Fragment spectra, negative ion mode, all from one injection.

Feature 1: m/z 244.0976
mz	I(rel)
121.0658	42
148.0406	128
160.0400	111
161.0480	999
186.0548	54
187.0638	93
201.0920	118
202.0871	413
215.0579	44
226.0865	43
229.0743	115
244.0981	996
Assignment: Likely formula C14H15NO3 ([M-H]-, ion C14H14NO3-). Confidence 0.98. CE 27.5.
Peaks: 244.0981 precursor; 229.0743 C13H11NO3-•; 202.0871 C12H12NO2- (loss of C2H2O); 201.0920 C13H13O2- (loss of HNCO); 161.0480 C9H7NO2-•; 160.0400 C9H6NO2- (loss of C5H8O); 148.0406 C8H6NO2- (loss of C6H8O); 121.0658 C8H9O-

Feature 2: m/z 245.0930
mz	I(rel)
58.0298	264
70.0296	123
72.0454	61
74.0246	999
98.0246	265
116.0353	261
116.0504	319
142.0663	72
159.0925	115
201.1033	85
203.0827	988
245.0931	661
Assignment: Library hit: N-Acetyltryptophan; C13H14N2O3; [M-H]-; CC(=O)NC(Cc1c[nH]c2ccccc12)C(=O)O. CE 27.5.
Peaks: 245.0931 precursor; 203.0827 C11H11N2O2- (loss of C2H2O); 201.1033 C12H13N2O- (loss of CO2); 159.0925 C10H11N2- (loss of C3H2O3); 142.0663 C10H8N-; 116.0504 C8H6N-; 116.0353 C4H6NO3-; 98.0246 C4H4NO2-; 74.0246 C2H4NO2- glycinate; 72.0454 C3H6NO-; 70.0296 C3H4NO-; 58.0298 C2H4NO-

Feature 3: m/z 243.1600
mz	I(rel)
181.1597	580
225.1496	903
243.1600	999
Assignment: Composition C13H23O4-; not identified further. Confidence 1.00. CE 27.5.
Peaks: 243.1600 precursor; 225.1496 C13H21O3- (loss of H2O); 181.1597 C12H21O- (loss of CH2O3)

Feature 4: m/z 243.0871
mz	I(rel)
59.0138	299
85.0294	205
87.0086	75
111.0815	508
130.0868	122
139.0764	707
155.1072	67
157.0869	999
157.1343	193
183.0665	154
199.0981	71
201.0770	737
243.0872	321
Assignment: Composition C11H15O6-; not identified further. Confidence 1.00. CE 27.5.
Peaks: 243.0872 precursor; 201.0770 C9H13O5- (loss of C2H2O); 199.0981 C10H15O4- (loss of CO2); 183.0665 C9H11O4- (loss of C2H4O2); 157.0869 C8H13O3- (loss of C3H2O3); 155.1072 C9H15O2- (loss of C2O4); 139.0764 C8H11O2-; 111.0815 C7H11O-; 87.0086 C3H3O3-; 85.0294 C4H5O2-; 59.0138 C2H3O2-

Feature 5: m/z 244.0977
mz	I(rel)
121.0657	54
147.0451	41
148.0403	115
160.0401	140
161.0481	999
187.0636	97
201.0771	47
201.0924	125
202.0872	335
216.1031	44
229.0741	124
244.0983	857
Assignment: Likely formula C14H15NO3 ([M-H]-, ion C14H14NO3-). Confidence 0.98. CE 27.5.
Peaks: 244.0983 precursor; 229.0741 C13H11NO3-•; 216.1031 C13H14NO2- (loss of CO); 202.0872 C12H12NO2- (loss of C2H2O); 201.0924 C13H13O2- (loss of HNCO); 161.0481 C9H7NO2-•; 160.0401 C9H6NO2- (loss of C5H8O); 148.0403 C8H6NO2- (loss of C6H8O); 147.0451 C9H7O2- (loss of C5H7NO); 121.0657 C8H9O-

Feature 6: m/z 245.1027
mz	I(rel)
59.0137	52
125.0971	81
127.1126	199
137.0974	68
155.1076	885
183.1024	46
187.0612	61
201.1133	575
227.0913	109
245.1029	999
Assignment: Likely formula C11H18O6 ([M-H]-, ion C11H17O6-). Confidence 0.99. CE 27.5.
Peaks: 245.1029 precursor; 201.1133 C10H17O4- (loss of CO2); 187.0612 C8H11O5- (loss of C3H6O); 183.1024 C10H15O3- (loss of CH2O3); 155.1076 C9H15O2- (loss of C2H2O4); 137.0974 C9H13O-; 127.1126 C8H15O-; 125.0971 C8H13O-; 59.0137 C2H3O2-

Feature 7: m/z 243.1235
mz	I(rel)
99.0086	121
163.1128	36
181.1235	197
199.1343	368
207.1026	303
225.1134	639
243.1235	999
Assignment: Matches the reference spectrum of 4-Oxododecanedioic acid. Formula C12H20O5, ion [M-H]-, structure O=C(O)CCCCCCCC(=O)CCC(=O)O. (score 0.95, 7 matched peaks). CE 27.5.
Peaks: 243.1235 precursor; 225.1134 C12H17O4- (loss of H2O); 207.1026 C12H15O3- (loss of 2 H2O); 199.1343 C11H19O3- (loss of CO2); 181.1235 C11H17O2- (loss of CH2O3); 163.1128 C11H15O- (loss of CH4O4); 99.0086 C4H3O3-

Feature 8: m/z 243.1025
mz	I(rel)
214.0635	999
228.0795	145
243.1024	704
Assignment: Likely formula C15H16O3 ([M-H]-, ion C15H15O3-). Confidence 0.97. CE 27.5.
Possible structures for C15H16O3 [M-H]- (probability): Cc1c(O)ccc2c3c(c(=O)oc12)CCCCC3 0.20; CCCc1cc2c3c(c(=O)oc2cc1O)CCC3 0.08; CCCc1cc2oc(=O)c3c(c2cc1O)CCC3 0.04; none of these 0.68
Peaks: 243.1024 precursor; 228.0795 C14H12O3-•; 214.0635 C13H10O3-•

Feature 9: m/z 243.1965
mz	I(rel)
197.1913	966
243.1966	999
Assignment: Composition C14H27O3-; not identified further. Confidence 1.00. CE 27.5.
Peaks: 243.1966 precursor; 197.1913 C13H25O- (loss of CH2O2)

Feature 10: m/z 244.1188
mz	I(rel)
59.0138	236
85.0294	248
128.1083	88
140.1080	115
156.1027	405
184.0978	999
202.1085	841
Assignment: Composition C11H18NO5-; not identified further. Confidence 1.00. CE 27.5.
Peaks: 202.1085 C9H16NO4- (loss of C2H2O); 184.0978 C9H14NO3- (loss of C2H4O2); 156.1027 C8H14NO2- (loss of C3H4O3); 140.1080 C8H14NO-; 128.1083 C7H14NO-; 85.0294 C4H5O2-; 59.0138 C2H3O2-

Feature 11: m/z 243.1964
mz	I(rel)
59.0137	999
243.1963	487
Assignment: Composition C14H27O3-; not identified further. Confidence 1.00. CE 27.5.
Peaks: 243.1963 precursor; 59.0137 C2H3O2-

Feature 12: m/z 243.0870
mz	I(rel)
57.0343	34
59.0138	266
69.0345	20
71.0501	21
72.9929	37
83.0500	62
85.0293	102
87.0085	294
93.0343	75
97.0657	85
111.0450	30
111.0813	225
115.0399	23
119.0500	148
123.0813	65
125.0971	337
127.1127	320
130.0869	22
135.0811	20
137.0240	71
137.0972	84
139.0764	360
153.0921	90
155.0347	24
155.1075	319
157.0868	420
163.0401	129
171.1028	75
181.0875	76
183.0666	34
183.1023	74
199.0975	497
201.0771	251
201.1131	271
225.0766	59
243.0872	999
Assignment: Tentative composition C11H15O6-. Confidence 0.90. CE 27.5.
Peaks: 243.0872 precursor; 225.0766 C11H13O5- (loss of H2O); 201.0771 C9H13O5- (loss of C2H2O); 199.0975 C10H15O4- (loss of CO2); 183.0666 C9H11O4- (loss of C2H4O2); 181.0875 C10H13O3- (loss of CH2O3); 171.1028 C9H15O3- (loss of C2O3); 163.0401 C9H7O3- (loss of C2H8O3); 157.0868 C8H13O3- (loss of C3H2O3); 155.1075 C9H15O2- (loss of C2O4); 155.0347 C7H7O4- (loss of C4H8O2); 153.0921 C9H13O2- (loss of C2H2O4); 139.0764 C8H11O2-; 137.0972 C9H13O-; 137.0240 C7H5O3-; 135.0811 C9H11O-; 127.1127 C8H15O-; 125.0971 C8H13O-; 123.0813 C8H11O-; 119.0500 C8H7O-; 115.0399 C5H7O3-; 111.0813 C7H11O-; 111.0450 C6H7O2-; 97.0657 C6H9O-; 93.0343 C6H5O-; 87.0085 C3H3O3-; 85.0293 C4H5O2-; 83.0500 C5H7O-; 72.9929 C2HO3-; 71.0501 C4H7O-; 69.0345 C4H5O-; 59.0138 C2H3O2-; 57.0343 C3H5O-

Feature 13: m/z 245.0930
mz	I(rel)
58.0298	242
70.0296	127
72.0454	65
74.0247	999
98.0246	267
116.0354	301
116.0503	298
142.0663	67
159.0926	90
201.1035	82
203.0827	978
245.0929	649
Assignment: Putatively N-Acetyltryptophan (C13H14N2O3, [M-H]-): CC(=O)NC(Cc1c[nH]c2ccccc12)C(=O)O. CE 27.5.
Peaks: 245.0929 precursor; 203.0827 C11H11N2O2- (loss of C2H2O); 201.1035 C12H13N2O- (loss of CO2); 159.0926 C10H11N2- (loss of C3H2O3); 142.0663 C10H8N-; 116.0503 C8H6N-; 116.0354 C4H6NO3-; 98.0246 C4H4NO2-; 74.0247 C2H4NO2- glycinate; 72.0454 C3H6NO-; 70.0296 C3H4NO-; 58.0298 C2H4NO-

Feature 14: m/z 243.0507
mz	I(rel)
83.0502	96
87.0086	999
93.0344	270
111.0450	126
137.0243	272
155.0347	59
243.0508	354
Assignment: Likely formula C10H12O7 ([M-H]-, ion C10H11O7-). Confidence 0.96. CE 27.5.
Possible structures for C10H12O7 [M-H]- (probability): C=C(OC1CC(C(=O)O)=CC(O)C1O)C(=O)O 0.43; CC1(C(=O)O)OC2C=C(C(=O)O)CC(O)C2O1 (in silico) 0.05; C=C(OC1C(O)CC=C(C(=O)O)C1O)C(=O)O 0.04; none of these 0.48
Peaks: 243.0508 precursor; 155.0347 C7H7O4- (loss of C3H4O3); 137.0243 C7H5O3-; 111.0450 C6H7O2-; 93.0344 C6H5O-; 87.0086 C3H3O3-; 83.0502 C5H7O-

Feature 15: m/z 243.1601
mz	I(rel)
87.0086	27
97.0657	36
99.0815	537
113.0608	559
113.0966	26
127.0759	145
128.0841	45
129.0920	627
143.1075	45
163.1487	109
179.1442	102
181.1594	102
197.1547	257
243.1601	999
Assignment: Composition C13H23O4-; not identified further. Class: Fatty Acyls. Confidence 1.00. CE 27.5.
Peaks: 243.1601 precursor; 197.1547 C12H21O2- (loss of CH2O2); 181.1594 C12H21O- (loss of CH2O3); 179.1442 C12H19O- (loss of CH2O2 + H2O); 163.1487 C12H19- (loss of CH4O4); 143.1075 C8H15O2-; 129.0920 C7H13O2-; 127.0759 C7H11O2-; 113.0966 C7H13O-; 113.0608 C6H9O2-; 99.0815 C6H11O-; 97.0657 C6H9O-; 87.0086 C3H3O3-

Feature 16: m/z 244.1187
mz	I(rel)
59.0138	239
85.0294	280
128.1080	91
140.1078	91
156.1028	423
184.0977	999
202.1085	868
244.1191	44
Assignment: Composition C11H18NO5-; not identified further. Confidence 1.00. CE 27.5.
Peaks: 244.1191 precursor; 202.1085 C9H16NO4- (loss of C2H2O); 184.0977 C9H14NO3- (loss of C2H4O2); 156.1028 C8H14NO2- (loss of C3H4O3); 140.1078 C8H14NO-; 128.1080 C7H14NO-; 85.0294 C4H5O2-; 59.0138 C2H3O2-

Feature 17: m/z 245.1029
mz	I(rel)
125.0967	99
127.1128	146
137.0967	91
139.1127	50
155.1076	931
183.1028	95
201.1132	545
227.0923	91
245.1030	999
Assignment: Likely formula C11H18O6 ([M-H]-, ion C11H17O6-). Confidence 0.99. CE 27.5.
Peaks: 245.1030 precursor; 227.0923 C11H15O5- (loss of H2O); 201.1132 C10H17O4- (loss of CO2); 183.1028 C10H15O3- (loss of CH2O3); 155.1076 C9H15O2- (loss of C2H2O4); 139.1127 C9H15O-; 137.0967 C9H13O-; 127.1128 C8H15O-; 125.0967 C8H13O-

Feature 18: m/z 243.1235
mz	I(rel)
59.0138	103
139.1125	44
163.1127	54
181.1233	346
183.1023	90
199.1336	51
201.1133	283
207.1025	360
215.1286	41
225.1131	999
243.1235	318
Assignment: [M-H]-, C12H20O5, O=C(O)CCCCCCCC(=O)CCC(=O)O, 4-Oxododecanedioic acid [level 2]. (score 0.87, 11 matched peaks). CE 27.5.
Peaks: 243.1235 precursor; 225.1131 C12H17O4- (loss of H2O); 207.1025 C12H15O3- (loss of 2 H2O); 201.1133 C10H17O4- (loss of C2H2O); 199.1336 C11H19O3- (loss of CO2); 183.1023 C10H15O3- (loss of C2H4O2); 181.1233 C11H17O2- (loss of CH2O3); 163.1127 C11H15O- (loss of CH4O4); 59.0138 C2H3O2- acetate or sugar cross-ring ion

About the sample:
Study organism: Selaginella moellendorffii
MS platform: Q Exactive
Title: Reference metabolome of Selaginella moellendorffii, several tissues, redundant spectra removed
